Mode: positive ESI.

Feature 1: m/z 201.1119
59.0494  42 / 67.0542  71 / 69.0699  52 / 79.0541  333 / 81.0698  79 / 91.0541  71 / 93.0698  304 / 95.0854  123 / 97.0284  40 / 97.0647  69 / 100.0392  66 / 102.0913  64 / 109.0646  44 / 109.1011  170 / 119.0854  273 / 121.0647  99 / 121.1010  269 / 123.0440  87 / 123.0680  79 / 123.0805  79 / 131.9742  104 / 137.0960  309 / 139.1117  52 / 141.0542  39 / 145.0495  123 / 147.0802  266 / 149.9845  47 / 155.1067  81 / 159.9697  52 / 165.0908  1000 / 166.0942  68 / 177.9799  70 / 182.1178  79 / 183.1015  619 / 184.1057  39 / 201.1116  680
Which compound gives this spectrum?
Ion formula C10H17O4+; adduct and structure open. Estimated probability 1.00. Eluted at 177 s.
Annotated peaks: 201.1116: precursor | 183.1015: C10H15O3+ (H2O lost) | 165.0908: C10H13O2+ (2 H2O lost) | 155.1067: C9H15O2+ (CH2O2 lost) | 147.0802: C10H11O+ (3 H2O lost) | 145.0495: C6H9O4+ (C4H8 lost) | 139.1117: C9H15O+ (CH2O3 lost) | 137.0960: C9H13O+ (CH2O2 + H2O lost) | 123.0805: C8H11O+ (C2H6O3 lost) | 123.0440: C7H7O2+ (C3H10O2 lost) | 121.1010: C9H13+ (CH4O4 lost) | 121.0647: C8H9O+ (C2H8O3 lost) | 119.0854: C9H11+ (CH6O4 lost) | 109.1011: C8H13+ (C2H4O4 lost) | 109.0646: C7H9O+ (C3H8O3 lost) | 97.0647: C6H9O+ (C4H8O3 lost) | 95.0854: C7H11+ (C3H6O4 lost) | 93.0698: C7H9+ (C3H8O4 lost) | 91.0541: C7H7+ (C3H10O4 lost) | 81.0698: C6H9+ (C4H8O4 lost) | 79.0541: C6H7+ (C4H10O4 lost) | 69.0699: C5H9+ (C5H8O4 lost) | 67.0542: C5H7+ (C5H10O4 lost) | 59.0494: C3H7O+ (C7H10O3 lost)

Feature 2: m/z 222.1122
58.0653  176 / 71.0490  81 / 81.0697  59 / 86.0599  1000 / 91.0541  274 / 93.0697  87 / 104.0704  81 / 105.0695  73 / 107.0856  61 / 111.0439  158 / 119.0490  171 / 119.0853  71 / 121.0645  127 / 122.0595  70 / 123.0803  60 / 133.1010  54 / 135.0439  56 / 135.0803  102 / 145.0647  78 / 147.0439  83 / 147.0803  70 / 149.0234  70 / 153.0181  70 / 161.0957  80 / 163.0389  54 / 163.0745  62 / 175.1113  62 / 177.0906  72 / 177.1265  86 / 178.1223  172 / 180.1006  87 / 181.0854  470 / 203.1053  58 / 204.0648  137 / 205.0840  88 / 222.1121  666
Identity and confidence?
Ion formula C12H16NO3+; adduct and structure open. Estimated probability 0.98. Eluted at 177 s.
Annotated peaks: 222.1121: precursor | 181.0854: C10H13O3+ (C2H3N lost) | 178.1223: C11H16NO+ (CO2 lost) | 177.0906: C11H13O2+ (CH3NO lost) | 163.0745: C10H11O2+ (C2H5NO lost) | 163.0389: C9H7O3+ (C3H9N lost) | 161.0957: C11H13O+ (CH3NO2 lost) | 149.0234: C8H5O3+ (C4H11N lost) | 147.0803: C10H11O+ (C2H5NO2 lost) | 147.0439: C9H7O2+ (C3H9NO lost) | 145.0647: C10H9O+ (C2H7NO2 lost) | 135.0803: C9H11O+ (C3H5NO2 lost) | 135.0439: C8H7O2+ (C4H9NO lost) | 133.1010: C10H13+ (C2H3NO3 lost) | 123.0803: C8H11O+ (C4H5NO2 lost) | 122.0595: C7H8NO+ (C5H8O2 lost) | 121.0645: C8H9O+ (C4H7NO2 lost) | 119.0853: C9H11+ (C3H5NO3 lost) | 119.0490: C8H7O+ (C4H9NO2 lost) | 111.0439: C6H7O2+ (C6H9NO lost) | 107.0856: C8H11+ (C4H5NO3 lost) | 105.0695: C8H9+ (C4H7NO3 lost) | 104.0704: C4H10NO2+ (C8H6O lost) | 93.0697: C7H9+ (C5H7NO3 lost) | 91.0541: C7H7+ (C5H9NO3 lost) | 86.0599: C4H8NO+ (C8H8O2 lost) | 81.0697: C6H9+ (C6H7NO3 lost) | 71.0490: C4H7O+ (C8H9NO2 lost) | 58.0653: C3H8N+ (C9H8O3 lost)

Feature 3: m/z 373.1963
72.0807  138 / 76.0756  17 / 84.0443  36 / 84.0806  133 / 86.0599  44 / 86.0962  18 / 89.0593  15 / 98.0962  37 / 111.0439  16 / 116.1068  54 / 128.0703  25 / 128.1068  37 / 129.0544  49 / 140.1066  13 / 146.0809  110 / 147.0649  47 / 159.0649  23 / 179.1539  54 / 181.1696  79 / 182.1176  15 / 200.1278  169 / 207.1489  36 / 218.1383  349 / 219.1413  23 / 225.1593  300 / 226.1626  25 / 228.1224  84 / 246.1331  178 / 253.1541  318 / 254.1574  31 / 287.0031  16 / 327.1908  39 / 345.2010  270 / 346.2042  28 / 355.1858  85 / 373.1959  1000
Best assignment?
Ion C17H29N2O7+, likely [M+H]+ of C17H28N2O7; structure open. Estimated probability 0.85. Eluted at 183 s.
Annotated peaks: 373.1959: precursor | 355.1858: C17H27N2O6+ (H2O lost) | 345.2010: C16H29N2O6+ (CO lost) | 327.1908: C16H27N2O5+ (CH2O2 lost) | 253.1541: C13H21N2O3+ (C4H8O4 lost) | 246.1331: C11H20NO5+ (C6H9NO2 lost) | 228.1224: C11H18NO4+ (C6H11NO3 lost) | 225.1593: C12H21N2O2+ (C5H8O5 lost) | 218.1383: C10H20NO4+ (C7H9NO3 lost) | 207.1489: C12H19N2O+ (C5H10O6 lost) | 200.1278: C10H18NO3+ (C7H11NO4 lost) | 182.1176: C10H16NO2+ (C7H13NO5 lost) | 181.1696: C11H21N2+ (C6H8O7 lost) | 179.1539: C11H19N2+ (C6H10O7 lost) | 159.0649: C7H11O4+ | 147.0649: C6H11O4+ | 146.0809: C6H12NO3+ | 129.0544: C6H9O3+ | 128.1068: C7H14NO+ | 128.0703: C6H10NO2+ | 116.1068: C6H14NO+ | 111.0439: C6H7O2+ | 98.0962: C6H12N+ | 89.0593: C4H9O2+ | 86.0962: C5H12N+ | 86.0599: C4H8NO+ | 84.0806: C5H10N+ | 84.0443: C4H6NO+ | 76.0756: C3H10NO+ | 72.0807: C4H10N+

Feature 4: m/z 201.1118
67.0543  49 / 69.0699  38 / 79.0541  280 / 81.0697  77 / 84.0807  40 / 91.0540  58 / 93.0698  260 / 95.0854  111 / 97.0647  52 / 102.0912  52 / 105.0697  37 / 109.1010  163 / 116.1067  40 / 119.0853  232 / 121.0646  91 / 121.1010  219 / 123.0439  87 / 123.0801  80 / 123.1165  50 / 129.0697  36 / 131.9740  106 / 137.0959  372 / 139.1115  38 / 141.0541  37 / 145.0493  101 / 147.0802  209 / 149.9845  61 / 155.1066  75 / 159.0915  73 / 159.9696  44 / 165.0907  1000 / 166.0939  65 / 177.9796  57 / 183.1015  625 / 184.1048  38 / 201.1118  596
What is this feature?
Ion formula C10H17O4+; adduct and structure open. Estimated probability 1.00. Eluted at 188 s.
Annotated peaks: 201.1118: precursor | 183.1015: C10H15O3+ (H2O lost) | 165.0907: C10H13O2+ (2 H2O lost) | 155.1066: C9H15O2+ (CH2O2 lost) | 147.0802: C10H11O+ (3 H2O lost) | 145.0493: C6H9O4+ (C4H8 lost) | 137.0959: C9H13O+ (CH2O2 + H2O lost) | 123.1165: C9H15+ (CH2O4 lost) | 123.0801: C8H11O+ (C2H6O3 lost) | 123.0439: C7H7O2+ (C3H10O2 lost) | 121.1010: C9H13+ (CH4O4 lost) | 121.0646: C8H9O+ (C2H8O3 lost) | 119.0853: C9H11+ (CH6O4 lost) | 109.1010: C8H13+ (C2H4O4 lost) | 97.0647: C6H9O+ (C4H8O3 lost) | 95.0854: C7H11+ (C3H6O4 lost) | 93.0698: C7H9+ (C3H8O4 lost) | 91.0540: C7H7+ (C3H10O4 lost) | 81.0697: C6H9+ (C4H8O4 lost) | 79.0541: C6H7+ (C4H10O4 lost) | 67.0543: C5H7+ (C5H10O4 lost)

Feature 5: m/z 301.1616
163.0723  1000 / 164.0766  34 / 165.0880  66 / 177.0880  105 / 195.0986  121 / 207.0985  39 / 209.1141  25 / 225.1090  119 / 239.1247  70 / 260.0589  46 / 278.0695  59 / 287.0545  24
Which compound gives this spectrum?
Ion C11H21N6O4+, likely [M+H]+ of C11H20N6O4; structure open. Estimated probability 0.94. Eluted at 197 s.
Chance of each structure: COCNc1nc(N(CO)COC)nc(N(CO)COC)n1 as [M+H-H2O]+: 18% | COCNc1nc(NC(C)=O)nc(N(COC)COC)n1 as [M+H]+: 7% | COCN(CO)c1nc(NCO)nc(N(COC)COC)n1 as [M+H-H2O]+: 6% | COCNc1nc(N(C)COC)nc(N(C=O)COC)n1 as [M+H]+: 4% | not listed: 65%
Annotated peaks: 239.1247: C9H15N6O2+ (C2H6O2 lost) | 225.1090: C8H13N6O2+ (C3H8O2 lost) | 195.0986: C7H11N6O+ (C4H10O3 lost) | 165.0880: C6H9N6+ (C5H12O4 lost) | 163.0723: C6H7N6+ (C5H14O4 lost)

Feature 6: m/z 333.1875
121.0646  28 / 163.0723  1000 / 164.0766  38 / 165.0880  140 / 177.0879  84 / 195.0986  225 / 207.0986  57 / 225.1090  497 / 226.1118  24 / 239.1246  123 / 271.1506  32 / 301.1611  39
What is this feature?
Ion C12H25N6O5+, likely [M+H]+ of C12H24N6O5; structure open. Estimated probability 0.98. Eluted at 200 s.
Chance of each structure for C12H24N6O5 [M+H]+: COCN(COC)c1nc(NCO)nc(N(COC)COC)n1: 47% | COCNc1nc(N(CO)COC)nc(N(COC)COC)n1: 30% | not listed: 23%
Annotated peaks: 239.1246: C9H15N6O2+ (C3H10O3 lost) | 177.0879: C7H9N6+ (C5H16O5 lost) | 165.0880: C6H9N6+ (C6H16O5 lost) | 163.0723: C6H7N6+ (C6H18O5 lost)

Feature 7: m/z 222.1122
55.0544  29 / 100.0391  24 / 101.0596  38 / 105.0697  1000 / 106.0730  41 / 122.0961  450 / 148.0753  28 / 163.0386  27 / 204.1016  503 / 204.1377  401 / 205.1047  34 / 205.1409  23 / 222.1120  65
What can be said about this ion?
Ion C12H16NO3+, likely [M+H]+ of C12H15NO3; structure open. Estimated probability 0.94. Eluted at 202 s.
Annotated peaks: 222.1120: precursor | 204.1016: C12H14NO2+ (H2O lost) | 122.0961: C8H12N+ (C4H4O3 lost) | 105.0697: C8H9+ (C4H7NO3 lost)

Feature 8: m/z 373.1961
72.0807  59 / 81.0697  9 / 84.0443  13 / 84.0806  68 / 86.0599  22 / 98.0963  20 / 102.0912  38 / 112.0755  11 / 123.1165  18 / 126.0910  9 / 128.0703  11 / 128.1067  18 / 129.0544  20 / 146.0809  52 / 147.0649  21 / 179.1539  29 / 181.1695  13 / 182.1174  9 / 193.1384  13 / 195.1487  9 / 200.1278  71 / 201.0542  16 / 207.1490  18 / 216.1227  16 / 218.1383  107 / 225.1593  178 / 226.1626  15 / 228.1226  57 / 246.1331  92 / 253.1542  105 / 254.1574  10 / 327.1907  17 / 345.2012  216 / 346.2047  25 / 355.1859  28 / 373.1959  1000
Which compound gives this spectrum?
Ion C17H29N2O7+, likely [M+H]+ of C17H28N2O7; structure open. Estimated probability 0.84. Eluted at 205 s.
Annotated peaks: 373.1959: precursor | 355.1859: C17H27N2O6+ (H2O lost) | 345.2012: C16H29N2O6+ (CO lost) | 327.1907: C16H27N2O5+ (CH2O2 lost) | 253.1542: C13H21N2O3+ (C4H8O4 lost) | 246.1331: C11H20NO5+ (C6H9NO2 lost) | 228.1226: C11H18NO4+ (C6H11NO3 lost) | 225.1593: C12H21N2O2+ (C5H8O5 lost) | 218.1383: C10H20NO4+ (C7H9NO3 lost) | 216.1227: C10H18NO4+ (C7H11NO3 lost) | 207.1490: C12H19N2O+ (C5H10O6 lost) | 201.0542: C12H9O3+ (C5H20N2O4 lost) | 200.1278: C10H18NO3+ (C7H11NO4 lost) | 195.1487: C11H19N2O+ (C6H10O6 lost) | 181.1695: C11H21N2+ (C6H8O7 lost) | 179.1539: C11H19N2+ (C6H10O7 lost) | 147.0649: C6H11O4+ | 146.0809: C6H12NO3+ | 129.0544: C6H9O3+ | 128.1067: C7H14NO+ | 128.0703: C6H10NO2+ | 126.0910: C7H12NO+ | 123.1165: C9H15+ | 112.0755: C6H10NO+ | 102.0912: C5H12NO+ | 98.0963: C6H12N+ | 86.0599: C4H8NO+ | 84.0806: C5H10N+ | 84.0443: C4H6NO+ | 72.0807: C4H10N+

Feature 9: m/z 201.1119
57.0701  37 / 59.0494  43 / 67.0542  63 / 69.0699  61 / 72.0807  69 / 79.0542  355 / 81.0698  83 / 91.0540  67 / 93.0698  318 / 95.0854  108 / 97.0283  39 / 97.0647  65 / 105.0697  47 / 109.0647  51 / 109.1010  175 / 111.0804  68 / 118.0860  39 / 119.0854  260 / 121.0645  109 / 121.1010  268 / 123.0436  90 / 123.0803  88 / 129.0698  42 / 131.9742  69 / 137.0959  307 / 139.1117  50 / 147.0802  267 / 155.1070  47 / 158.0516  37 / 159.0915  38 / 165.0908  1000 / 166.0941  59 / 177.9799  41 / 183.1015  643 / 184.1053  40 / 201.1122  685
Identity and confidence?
Ion formula C10H17O4+; adduct and structure open. Estimated probability 1.00. Eluted at 210 s.
Annotated peaks: 201.1122: precursor | 183.1015: C10H15O3+ (H2O lost) | 165.0908: C10H13O2+ (2 H2O lost) | 155.1070: C9H15O2+ (CH2O2 lost) | 147.0802: C10H11O+ (3 H2O lost) | 139.1117: C9H15O+ (CH2O3 lost) | 137.0959: C9H13O+ (CH2O2 + H2O lost) | 129.0698: C10H9+ (H8O4 lost) | 123.0803: C8H11O+ (C2H6O3 lost) | 123.0436: C7H7O2+ (C3H10O2 lost) | 121.1010: C9H13+ (CH4O4 lost) | 121.0645: C8H9O+ (C2H8O3 lost) | 119.0854: C9H11+ (CH6O4 lost) | 111.0804: C7H11O+ (C3H6O3 lost) | 109.1010: C8H13+ (C2H4O4 lost) | 109.0647: C7H9O+ (C3H8O3 lost) | 105.0697: C8H9+ (C2H8O4 lost) | 97.0647: C6H9O+ (C4H8O3 lost) | 95.0854: C7H11+ (C3H6O4 lost) | 93.0698: C7H9+ (C3H8O4 lost) | 91.0540: C7H7+ (C3H10O4 lost) | 81.0698: C6H9+ (C4H8O4 lost) | 79.0542: C6H7+ (C4H10O4 lost) | 69.0699: C5H9+ (C5H8O4 lost) | 67.0542: C5H7+ (C5H10O4 lost) | 59.0494: C3H7O+ (C7H10O3 lost)

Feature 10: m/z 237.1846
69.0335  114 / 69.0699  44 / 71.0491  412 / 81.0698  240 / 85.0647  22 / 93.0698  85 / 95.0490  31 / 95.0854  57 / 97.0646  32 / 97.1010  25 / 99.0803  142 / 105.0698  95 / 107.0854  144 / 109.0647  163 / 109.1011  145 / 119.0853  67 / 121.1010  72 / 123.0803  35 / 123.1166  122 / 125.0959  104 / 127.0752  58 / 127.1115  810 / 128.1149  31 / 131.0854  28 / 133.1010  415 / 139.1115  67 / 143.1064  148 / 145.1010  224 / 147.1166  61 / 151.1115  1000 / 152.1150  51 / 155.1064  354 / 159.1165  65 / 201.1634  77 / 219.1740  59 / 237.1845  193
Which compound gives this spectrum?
Ion formula C15H25O2+; adduct and structure open. Estimated probability 1.00. Eluted at 216 s.
Annotated peaks: 237.1845: precursor | 219.1740: C15H23O+ (H2O lost) | 201.1634: C15H21+ (2 H2O lost) | 159.1165: C12H15+ (C3H10O2 lost) | 155.1064: C9H15O2+ (C6H10 lost) | 151.1115: C10H15O+ (C5H10O lost) | 147.1166: C11H15+ (C4H10O2 lost) | 143.1064: C8H15O2+ (C7H10 lost) | 139.1115: C9H15O+ (C6H10O lost) | 133.1010: C10H13+ (C5H12O2 lost) | 127.1115: C8H15O+ (C7H10O lost) | 127.0752: C7H11O2+ (C8H14 lost) | 125.0959: C8H13O+ (C7H12O lost) | 123.1166: C9H15+ (C6H10O2 lost) | 121.1010: C9H13+ (C6H12O2 lost) | 119.0853: C9H11+ (C6H14O2 lost) | 109.1011: C8H13+ (C7H12O2 lost) | 109.0647: C7H9O+ (C8H16O lost) | 107.0854: C8H11+ (C7H14O2 lost) | 105.0698: C8H9+ (C7H16O2 lost) | 99.0803: C6H11O+ (C9H14O lost) | 95.0854: C7H11+ (C8H14O2 lost) | 93.0698: C7H9+ (C8H16O2 lost) | 81.0698: C6H9+ (C9H16O2 lost) | 71.0491: C4H7O+ (C11H18O lost) | 69.0699: C5H9+ (C10H16O2 lost) | 69.0335: C4H5O+ (C11H20O lost)

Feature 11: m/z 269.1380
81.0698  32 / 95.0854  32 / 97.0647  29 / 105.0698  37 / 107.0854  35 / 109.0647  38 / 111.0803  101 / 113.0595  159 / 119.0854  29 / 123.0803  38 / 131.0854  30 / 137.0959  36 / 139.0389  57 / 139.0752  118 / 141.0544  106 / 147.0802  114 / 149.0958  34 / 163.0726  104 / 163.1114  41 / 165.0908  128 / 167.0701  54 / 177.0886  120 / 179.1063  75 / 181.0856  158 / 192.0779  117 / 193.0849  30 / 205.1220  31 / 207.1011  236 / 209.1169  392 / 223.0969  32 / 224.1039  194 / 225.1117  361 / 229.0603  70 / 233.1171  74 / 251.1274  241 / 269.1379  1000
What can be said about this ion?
Ion formula C14H21O5+; adduct and structure open. Estimated probability 1.00. Eluted at 216 s.
Annotated peaks: 269.1379: precursor | 251.1274: C14H19O4+ (H2O lost) | 233.1171: C14H17O3+ (2 H2O lost) | 225.1117: C12H17O4+ (C2H4O lost) | 224.1039: C12H16O4+• | 223.0969: C12H15O4+ (C2H6O lost) | 209.1169: C12H17O3+ (C2H4O2 lost) | 207.1011: C12H15O3+ (C2H6O2 lost) | 205.1220: C13H17O2+ (CH2O2 + H2O lost) | 193.0849: C11H13O3+ (C3H8O2 lost) | 192.0779: C11H12O3+• | 181.0856: C10H13O3+ (C4H8O2 lost) | 179.1063: C11H15O2+ (C3H6O3 lost) | 167.0701: C9H11O3+ (C5H10O2 lost) | 165.0908: C10H13O2+ (C4H8O3 lost) | 163.1114: C11H15O+ (C3H6O4 lost) | 149.0958: C10H13O+ (C4H8O4 lost) | 147.0802: C10H11O+ (C4H10O4 lost) | 141.0544: C7H9O3+ (C7H12O2 lost) | 139.0752: C8H11O2+ (C6H10O3 lost) | 139.0389: C7H7O3+ (C7H14O2 lost) | 137.0959: C9H13O+ (C5H8O4 lost) | 131.0854: C10H11+ (C4H10O5 lost) | 123.0803: C8H11O+ (C6H10O4 lost) | 119.0854: C9H11+ (C5H10O5 lost) | 113.0595: C6H9O2+ (C8H12O3 lost) | 111.0803: C7H11O+ (C7H10O4 lost) | 109.0647: C7H9O+ (C7H12O4 lost) | 107.0854: C8H11+ (C6H10O5 lost) | 105.0698: C8H9+ (C6H12O5 lost) | 97.0647: C6H9O+ (C8H12O4 lost) | 95.0854: C7H11+ (C7H10O5 lost) | 81.0698: C6H9+ (C8H12O5 lost)

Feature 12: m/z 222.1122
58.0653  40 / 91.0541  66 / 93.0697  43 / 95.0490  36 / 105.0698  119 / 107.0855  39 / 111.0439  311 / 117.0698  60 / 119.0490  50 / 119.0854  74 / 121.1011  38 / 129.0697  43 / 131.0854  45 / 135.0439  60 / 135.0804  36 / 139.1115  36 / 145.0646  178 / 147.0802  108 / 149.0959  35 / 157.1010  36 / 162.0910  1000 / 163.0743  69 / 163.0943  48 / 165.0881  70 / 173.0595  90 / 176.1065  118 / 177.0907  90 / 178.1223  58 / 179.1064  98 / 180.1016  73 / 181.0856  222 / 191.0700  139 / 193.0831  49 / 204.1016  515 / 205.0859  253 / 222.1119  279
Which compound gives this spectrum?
Ion formula C12H16NO3+; adduct and structure open. Estimated probability 0.98. Eluted at 217 s.
Annotated peaks: 222.1119: precursor | 205.0859: C12H13O3+ (NH3 lost) | 204.1016: C12H14NO2+ (H2O lost) | 191.0700: C11H11O3+ (CH5N lost) | 181.0856: C10H13O3+ (C2H3N lost) | 180.1016: C10H14NO2+ (C2H2O lost) | 179.1064: C11H15O2+ (HNCO lost) | 178.1223: C11H16NO+ (CO2 lost) | 177.0907: C11H13O2+ (CH3NO lost) | 176.1065: C11H14NO+ (CH2O2 lost) | 173.0595: C11H9O2+ (CH7NO lost) | 163.0743: C10H11O2+ (C2H5NO lost) | 162.0910: C10H12NO+ (C2H4O2 lost) | 147.0802: C10H11O+ (C2H5NO2 lost) | 145.0646: C10H9O+ (C2H7NO2 lost) | 135.0439: C8H7O2+ (C4H9NO lost) | 131.0854: C10H11+ (C2H5NO3 lost) | 129.0697: C10H9+ (C2H7NO3 lost) | 119.0854: C9H11+ (C3H5NO3 lost) | 119.0490: C8H7O+ (C4H9NO2 lost) | 117.0698: C9H9+ (C3H7NO3 lost) | 111.0439: C6H7O2+ (C6H9NO lost) | 105.0698: C8H9+ (C4H7NO3 lost) | 93.0697: C7H9+ (C5H7NO3 lost) | 91.0541: C7H7+ (C5H9NO3 lost) | 58.0653: C3H8N+ (C9H8O3 lost)

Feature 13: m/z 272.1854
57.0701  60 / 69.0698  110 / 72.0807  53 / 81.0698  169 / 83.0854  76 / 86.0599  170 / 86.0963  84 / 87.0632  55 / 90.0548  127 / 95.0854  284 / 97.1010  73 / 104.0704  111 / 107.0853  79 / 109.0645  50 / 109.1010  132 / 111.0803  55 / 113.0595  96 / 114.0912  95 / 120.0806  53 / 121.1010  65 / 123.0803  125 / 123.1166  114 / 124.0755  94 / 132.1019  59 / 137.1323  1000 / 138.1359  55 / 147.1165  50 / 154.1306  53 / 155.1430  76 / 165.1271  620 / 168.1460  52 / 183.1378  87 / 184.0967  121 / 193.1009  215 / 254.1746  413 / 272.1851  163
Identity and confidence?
Ion formula C14H26NO4+; adduct and structure open. Estimated probability 0.99. Eluted at 219 s.
Annotated peaks: 272.1851: precursor | 254.1746: C14H24NO3+ (H2O lost) | 184.0967: C9H14NO3+ (C5H12O lost) | 183.1378: C11H19O2+ (C3H7NO2 lost) | 165.1271: C11H17O+ (C3H9NO3 lost) | 155.1430: C10H19O+ (C4H7NO3 lost) | 147.1165: C11H15+ (C3H11NO4 lost) | 137.1323: C10H17+ (C4H9NO4 lost) | 132.1019: C6H14NO2+ (C8H12O2 lost) | 124.0755: C7H10NO+ (C7H16O3 lost) | 123.1166: C9H15+ (C5H11NO4 lost) | 123.0803: C8H11O+ (C6H15NO3 lost) | 121.1010: C9H13+ (C5H13NO4 lost) | 120.0806: C8H10N+ (C6H16O4 lost) | 114.0912: C6H12NO+ (C8H14O3 lost) | 113.0595: C6H9O2+ (C8H17NO2 lost) | 111.0803: C7H11O+ (C7H15NO3 lost) | 109.1010: C8H13+ (C6H13NO4 lost) | 109.0645: C7H9O+ (C7H17NO3 lost) | 107.0853: C8H11+ (C6H15NO4 lost) | 104.0704: C4H10NO2+ (C10H16O2 lost) | 97.1010: C7H13+ (C7H13NO4 lost) | 95.0854: C7H11+ (C7H15NO4 lost) | 90.0548: C3H8NO2+ (C11H18O2 lost) | 86.0963: C5H12N+ (C9H14O4 lost) | 86.0599: C4H8NO+ (C10H18O3 lost) | 83.0854: C6H11+ (C8H15NO4 lost) | 81.0698: C6H9+ (C8H17NO4 lost) | 72.0807: C4H10N+ | 69.0698: C5H9+ | 57.0701: C4H9+

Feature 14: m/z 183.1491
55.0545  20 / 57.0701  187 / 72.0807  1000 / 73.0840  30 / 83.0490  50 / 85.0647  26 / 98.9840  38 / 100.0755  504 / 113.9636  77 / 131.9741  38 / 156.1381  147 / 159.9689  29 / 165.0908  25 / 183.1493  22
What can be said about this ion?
Ion formula C10H19N2O+; adduct and structure open. Estimated probability 1.00. Eluted at 220 s.
Annotated peaks: 183.1493: precursor | 156.1381: C9H18NO+ (HCN lost) | 100.0755: C5H10NO+ (C5H9N lost) | 83.0490: C5H7O+ (C5H12N2 lost) | 72.0807: C4H10N+ (C6H9NO lost) | 57.0701: C4H9+ (C6H10N2O lost)

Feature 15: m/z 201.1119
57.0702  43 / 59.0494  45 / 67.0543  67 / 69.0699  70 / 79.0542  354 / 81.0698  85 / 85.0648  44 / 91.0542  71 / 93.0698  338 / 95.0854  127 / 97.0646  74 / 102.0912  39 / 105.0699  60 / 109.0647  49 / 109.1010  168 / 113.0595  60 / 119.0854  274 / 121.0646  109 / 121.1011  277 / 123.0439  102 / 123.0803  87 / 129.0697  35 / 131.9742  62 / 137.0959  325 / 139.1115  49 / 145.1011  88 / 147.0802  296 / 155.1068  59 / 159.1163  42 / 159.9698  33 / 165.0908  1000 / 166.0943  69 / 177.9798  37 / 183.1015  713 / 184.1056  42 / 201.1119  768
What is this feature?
Ion formula C10H17O4+; adduct and structure open. Estimated probability 1.00. Eluted at 221 s.
Annotated peaks: 201.1119: precursor | 183.1015: C10H15O3+ (H2O lost) | 165.0908: C10H13O2+ (2 H2O lost) | 155.1068: C9H15O2+ (CH2O2 lost) | 147.0802: C10H11O+ (3 H2O lost) | 139.1115: C9H15O+ (CH2O3 lost) | 137.0959: C9H13O+ (CH2O2 + H2O lost) | 123.0803: C8H11O+ (C2H6O3 lost) | 123.0439: C7H7O2+ (C3H10O2 lost) | 121.1011: C9H13+ (CH4O4 lost) | 121.0646: C8H9O+ (C2H8O3 lost) | 119.0854: C9H11+ (CH6O4 lost) | 113.0595: C6H9O2+ (C4H8O2 lost) | 109.1010: C8H13+ (C2H4O4 lost) | 109.0647: C7H9O+ (C3H8O3 lost) | 105.0699: C8H9+ (C2H8O4 lost) | 97.0646: C6H9O+ (C4H8O3 lost) | 95.0854: C7H11+ (C3H6O4 lost) | 93.0698: C7H9+ (C3H8O4 lost) | 91.0542: C7H7+ (C3H10O4 lost) | 85.0648: C5H9O+ (C5H8O3 lost) | 81.0698: C6H9+ (C4H8O4 lost) | 79.0542: C6H7+ (C4H10O4 lost) | 69.0699: C5H9+ (C5H8O4 lost) | 67.0543: C5H7+ (C5H10O4 lost) | 59.0494: C3H7O+ (C7H10O3 lost) | 57.0702: C4H9+ (C6H8O4 lost)

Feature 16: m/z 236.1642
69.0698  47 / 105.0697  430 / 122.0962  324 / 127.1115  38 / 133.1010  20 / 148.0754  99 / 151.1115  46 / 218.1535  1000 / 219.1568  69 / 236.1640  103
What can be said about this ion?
Ion C14H22NO2+, likely [M+H]+ of C14H21NO2; structure open. Estimated probability 0.96. Eluted at 221 s.
Chance of each structure for C14H21NO2 [M+H]+: CCCC(O)CC(=O)NCCc1ccccc1 (in silico): 14% | CC(C)C(O)CC(=O)NCCc1ccccc1 (in silico): 4% | CC(C)CC(O)C(=O)NCCc1ccccc1 (in silico): 3% | not listed: 79%
Annotated peaks: 236.1640: precursor | 218.1535: C14H20NO+ (H2O lost) | 151.1115: C10H15O+ (C4H7NO lost) | 148.0754: C9H10NO+ (C5H12O lost) | 122.0962: C8H12N+ (C6H10O2 lost) | 105.0697: C8H9+ (C6H13NO2 lost) | 69.0698: C5H9+ (C9H13NO2 lost)

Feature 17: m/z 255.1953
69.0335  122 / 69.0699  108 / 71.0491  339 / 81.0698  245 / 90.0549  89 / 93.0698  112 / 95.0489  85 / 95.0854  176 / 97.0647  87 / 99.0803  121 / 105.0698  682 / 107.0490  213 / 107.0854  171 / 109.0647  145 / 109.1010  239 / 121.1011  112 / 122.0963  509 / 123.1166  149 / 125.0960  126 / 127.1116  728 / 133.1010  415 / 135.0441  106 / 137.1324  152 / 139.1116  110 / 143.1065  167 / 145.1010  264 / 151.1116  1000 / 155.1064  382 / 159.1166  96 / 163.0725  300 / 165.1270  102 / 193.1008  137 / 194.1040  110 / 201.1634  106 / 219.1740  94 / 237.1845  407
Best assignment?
Ion formula C15H27O3+; adduct and structure open. Estimated probability 1.00. Eluted at 224 s.
Annotated peaks: 237.1845: C15H25O2+ (H2O lost) | 219.1740: C15H23O+ (2 H2O lost) | 201.1634: C15H21+ (3 H2O lost) | 165.1270: C11H17O+ (C4H10O2 lost) | 159.1166: C12H15+ (C3H12O3 lost) | 155.1064: C9H15O2+ (C6H12O lost) | 151.1116: C10H15O+ (C5H12O2 lost) | 143.1065: C8H15O2+ (C7H12O lost) | 139.1116: C9H15O+ (C6H12O2 lost) | 137.1324: C10H17+ (C5H10O3 lost) | 133.1010: C10H13+ (C5H14O3 lost) | 127.1116: C8H15O+ (C7H12O2 lost) | 125.0960: C8H13O+ (C7H14O2 lost) | 123.1166: C9H15+ (C6H12O3 lost) | 121.1011: C9H13+ (C6H14O3 lost) | 109.1010: C8H13+ (C7H14O3 lost) | 109.0647: C7H9O+ (C8H18O2 lost) | 107.0854: C8H11+ (C7H16O3 lost) | 107.0490: C7H7O+ (C8H20O2 lost) | 105.0698: C8H9+ (C7H18O3 lost) | 99.0803: C6H11O+ (C9H16O2 lost) | 97.0647: C6H9O+ (C9H18O2 lost) | 95.0854: C7H11+ (C8H16O3 lost) | 95.0489: C6H7O+ (C9H20O2 lost) | 93.0698: C7H9+ (C8H18O3 lost) | 81.0698: C6H9+ (C9H18O3 lost) | 71.0491: C4H7O+ (C11H20O2 lost) | 69.0699: C5H9+ (C10H18O3 lost) | 69.0335: C4H5O+ (C11H22O2 lost)

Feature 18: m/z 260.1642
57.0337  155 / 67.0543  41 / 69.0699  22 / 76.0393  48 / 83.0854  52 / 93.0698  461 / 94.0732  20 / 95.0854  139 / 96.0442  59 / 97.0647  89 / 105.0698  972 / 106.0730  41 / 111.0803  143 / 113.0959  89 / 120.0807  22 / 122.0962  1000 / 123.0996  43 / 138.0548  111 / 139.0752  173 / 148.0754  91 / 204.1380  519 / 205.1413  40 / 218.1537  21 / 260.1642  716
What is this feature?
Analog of FA 9:2;O amide of phenethylamine; mass difference -14.0157, -CH2. 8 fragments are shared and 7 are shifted. Formula C16H21NO2, [M+H]+. Probably one CH2 fewer (demethylated form or lower homolog); the site is not known. Treat the relationship as a lead only. Eluted at 224 s.
Annotated peaks: 260.1642: precursor | 218.1537: C14H20NO+ (C2H2O lost) | 204.1380: C13H18NO+ (C3H4O lost) | 148.0754: C9H10NO+ (C7H12O lost) | 139.0752: C8H11O2+ (C8H11N lost) | 122.0962: C8H12N+ (C8H10O2 lost) | 120.0807: C8H10N+ (C8H12O2 lost) | 111.0803: C7H11O+ (C9H11NO lost) | 105.0698: C8H9+ (C8H13NO2 lost) | 97.0647: C6H9O+ (C10H13NO lost) | 95.0854: C7H11+ (C9H11NO2 lost) | 93.0698: C7H9+ (C9H13NO2 lost) | 69.0699: C5H9+ (C11H13NO2 lost) | 67.0543: C5H7+ (C11H15NO2 lost) | 57.0337: C3H5O+

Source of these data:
Source: Alternaria
Instrument: Q Exactive
Preparation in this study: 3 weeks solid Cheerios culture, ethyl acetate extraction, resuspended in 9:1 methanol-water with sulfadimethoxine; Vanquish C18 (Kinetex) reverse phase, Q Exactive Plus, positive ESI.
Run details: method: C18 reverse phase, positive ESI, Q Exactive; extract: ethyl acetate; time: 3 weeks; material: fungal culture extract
Title: Chemical and Genetic Fungal Diversity
